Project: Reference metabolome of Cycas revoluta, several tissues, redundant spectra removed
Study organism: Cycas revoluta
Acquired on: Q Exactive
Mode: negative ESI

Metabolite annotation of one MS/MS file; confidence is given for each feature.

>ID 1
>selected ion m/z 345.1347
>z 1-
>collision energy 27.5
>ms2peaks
(93.0345, 80) = C6H5O-
(121.0296, 999) = C7H5O2-
(122.0380, 38)
(136.0529, 26)
(149.0608, 22)
(189.0555, 23)
(226.0484, 37)
(248.1053, 27)
(286.1213, 83)
(301.1446, 31)
(345.1347, 358) = C19H21O6- precursor
$$$$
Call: Ion formula C19H21O6-; adduct and structure open.

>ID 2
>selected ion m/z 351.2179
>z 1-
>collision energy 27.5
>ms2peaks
(57.0345, 66) = C3H5O-
(59.0139, 77) = C2H3O2-
(73.0294, 197) = C3H5O2-
(85.0294, 156) = C4H5O2-
(277.2167, 146) = C18H29O2- loss of C2H2O3
(289.2179, 26)
(307.2280, 999) = C19H31O3- loss of CO2
(351.2171, 28) = C20H31O5- precursor
$$$$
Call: Likely formula C20H32O5 ([M-H]-, ion C20H31O5-).

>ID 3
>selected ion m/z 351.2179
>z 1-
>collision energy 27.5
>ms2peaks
(57.0345, 66) = C3H5O-
(59.0139, 77) = C2H3O2-
(73.0294, 197) = C3H5O2-
(85.0294, 156) = C4H5O2-
(277.2167, 146) = C18H29O2- loss of C2H2O3
(289.2179, 26)
(307.2280, 999) = C19H31O3- loss of CO2
(351.2171, 28) = C20H31O5- precursor
$$$$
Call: Likely formula C20H32O5 ([M-H]-, ion C20H31O5-).

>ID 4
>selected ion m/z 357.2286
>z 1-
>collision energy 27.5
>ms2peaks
(59.0139, 115) = C2H3O2-
(113.0972, 28)
(121.0294, 28)
(139.1129, 34)
(155.1077, 39)
(167.1079, 71) = C10H15O2-
(252.0629, 48)
(265.1809, 133) = C16H25O3- loss of C3H8O3
(283.1916, 999) = C16H27O4- loss of C3H6O2
$$$$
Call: Ion formula C19H33O6-; adduct and structure open. Likely class: Fatty Acyls.

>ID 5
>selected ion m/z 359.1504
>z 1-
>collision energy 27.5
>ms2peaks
(121.0295, 277) = C7H5O2-
(135.0452, 261) = C8H7O2-
(179.0715, 187) = C10H11O3-
(180.0793, 470) = C10H12O3-•
(223.0977, 382) = C12H15O4-
(269.0822, 733) = C16H13O4- loss of C4H10O2
(281.0820, 109) = C17H13O4- loss of C3H10O2
(283.0977, 511) = C17H15O4- loss of C3H8O2
(299.0928, 619) = C17H15O5- loss of C3H8O
(311.0930, 749) = C18H15O5- loss of C2H8O
(314.1164, 613) = C18H18O5-•
(326.1164, 413) = C19H18O5-•
(329.1397, 999) = C19H21O5- loss of CH2O
(341.1396, 505) = C20H21O5- loss of H2O
$$$$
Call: Ion formula C20H23O6-; adduct and structure open.

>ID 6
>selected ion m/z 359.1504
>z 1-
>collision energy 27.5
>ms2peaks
(59.0139, 309) = C2H3O2-
(96.9603, 166)
(109.0295, 617) = C6H5O2-
(159.0450, 212) = C10H7O2-
(173.0605, 146) = C11H9O2-
(189.0562, 166) = C11H9O3-
(211.1340, 359) = C12H19O3-
(241.0506, 397) = C14H9O4-
(241.1447, 324)
(255.0665, 262) = C15H11O4-
(299.0928, 306) = C17H15O5- loss of C3H8O
(313.1091, 272) = C18H17O5- loss of C2H6O
(344.1267, 692) = C19H20O6-•
(359.1505, 999) = C20H23O6- precursor
$$$$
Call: Ion formula C20H23O6-; adduct and structure open.

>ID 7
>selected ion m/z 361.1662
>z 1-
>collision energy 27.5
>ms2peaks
(137.0244, 139) = C7H5O3-
(149.0609, 292) = C9H9O2-
(163.0408, 109) = C9H7O3-
(164.0477, 108) = C9H8O3-•
(165.0557, 221) = C9H9O3-
(180.0425, 106) = C9H8O4-•
(181.0871, 339) = C10H13O3-
(189.0562, 91) = C11H9O3-
(196.0379, 127) = C9H8O5-•
(301.1086, 315) = C17H17O5- loss of C3H8O
(302.1169, 103) = C17H18O5-•
(317.1396, 518) = C18H21O5- loss of C2H4O
(343.1542, 93) = C20H23O5- loss of H2O
(361.1664, 999) = C20H25O6- precursor
$$$$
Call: Likely formula C20H26O6 ([M-H]-, ion C20H25O6-).
Candidates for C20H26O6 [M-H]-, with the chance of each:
COc1cc(CCCO)ccc1Oc1cc(CCCO)cc(OC)c1O, p=0.19
Ligraminol E, COc1cc(CC(CO)Oc2ccc(CCCO)cc2OC)ccc1O, p=0.10
Tetrahydrodehydrodiconiferyl alcohol, COc1cc(CC(CO)c2cc(CCCO)cc(OC)c2O)ccc1O, p=0.05
none of these, p=0.66

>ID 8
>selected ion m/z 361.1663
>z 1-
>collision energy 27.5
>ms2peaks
(121.0295, 212) = C7H5O2-
(135.0453, 20)
(166.0636, 999) = C9H10O3-•
(181.0872, 600) = C10H13O3-
$$$$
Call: Likely formula C20H26O6 ([M-H]-, ion C20H25O6-).
Candidates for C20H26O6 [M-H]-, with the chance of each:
Ligraminol E, COc1cc(CC(CO)Oc2ccc(CCCO)cc2OC)ccc1O, p=0.24
none of these, p=0.76
